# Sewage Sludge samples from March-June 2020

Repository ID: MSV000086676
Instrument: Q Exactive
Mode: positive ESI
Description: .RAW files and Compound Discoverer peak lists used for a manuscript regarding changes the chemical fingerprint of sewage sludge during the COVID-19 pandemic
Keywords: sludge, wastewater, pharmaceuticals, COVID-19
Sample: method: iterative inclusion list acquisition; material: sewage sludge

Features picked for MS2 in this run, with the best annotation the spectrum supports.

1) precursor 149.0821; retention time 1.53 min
**high [> 33 %]** 67.0299 [C3H3N2+ loss of C4H6N2] 121.0285
**mid [8–33 %]** 65.0395 [C5H5+ loss of C2H4N4] 149.0820 [precursor]
**low [≤ 8 %]** 85.0402 93.0341 108.0686 111.0442 122.0712
Interpretation: Ion formula C7H9N4+; adduct and structure open. Estimated probability 0.98.
Structure candidates for C7H8N4 [M+H]+, most likely first: (2,6-dimethylpyrimidin-4-yl)cyanamide, Cc1cc(NC#N)nc(C)n1 (35%); 5,7-dimethyl-[1,2,4]triazolo[1,5-a]pyrimidine, Cc1cc(C)n2ncnc2n1 (8%); (4,6-Dimethylpyrimidin-2-yl)cyanamide, Cc1cc(C)nc(NC#N)n1 (6%); something else (51%)

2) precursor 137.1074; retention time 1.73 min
**high [> 33 %]** 58.0661 [C3H8N+ loss of C5H5N]
**mid [8–33 %]** 56.9657 70.0659 [C4H8N+ loss of C4H5N] 80.0505 [C5H6N+ loss of C3H7N] 84.0816 [C5H10N+ loss of C3H3N] 132.0143 137.1071 [precursor]
**low [≤ 8 %]** 51.8951 75.9005 75.9045 79.9955 81.0705 [C6H9+ loss of C2H4N2] 95.0862 [C7H11+ loss of CH2N2] 95.0963 95.8996 100.0253 108.8740 109.0652 114.0222 120.9812
Interpretation: Ion formula C8H13N2+; adduct and structure open. Estimated probability 0.92.

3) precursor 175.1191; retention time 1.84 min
**high [> 33 %]** 60.0566 70.0660 [C4H8N+] 116.0709 [C5H10NO2+ (*CCCC(N)C(=O)O)] 175.1190 [precursor]
**mid [8–33 %]** 130.0976 [C5H12N3O+ loss of CH3NO] 158.0925 [C6H12N3O2+ loss of NH3]
**low [≤ 8 %]** 72.0816 [C4H10N+] 84.0815 112.0873 [C5H10N3+ loss of CH5NO2] 130.0866 157.1083 [C6H13N4O+ loss of H2O]
Interpretation: C6H14N4O2, seen as [M+H]+. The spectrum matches Arginine, N=C(N)NCCCC(N)C(=O)O (MSI level 2). Stereochemistry is not determined.

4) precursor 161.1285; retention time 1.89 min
**high [> 33 %]** 58.0661 [C3H8N+] 161.1285 [precursor]
**mid [8–33 %]** 84.0815 [C5H10N+ loss of C2H7NO2] 104.0711 [C4H10NO2+ loss of C3H7N] 130.0864 [C6H12NO2+ loss of CH5N]
Interpretation: Ion formula C7H17N2O2+; adduct and structure open. Likely class: Carboxylic acids and derivatives. Estimated probability 1.00.

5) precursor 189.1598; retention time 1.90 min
**high [> 33 %]** 60.0817 [C3H10N+] 84.0815 [C5H10N+] 130.0863 [C6H12NO2+ loss of C3H9N] 189.1597 [precursor]
**low [≤ 8 %]** 70.0659 [C4H8N+] 74.0721 116.0710 [C5H10NO2+ loss of C4H11N] 144.1135 144.1384
Interpretation: Ion formula C9H21N2O2+; adduct and structure open. Estimated probability 1.00.
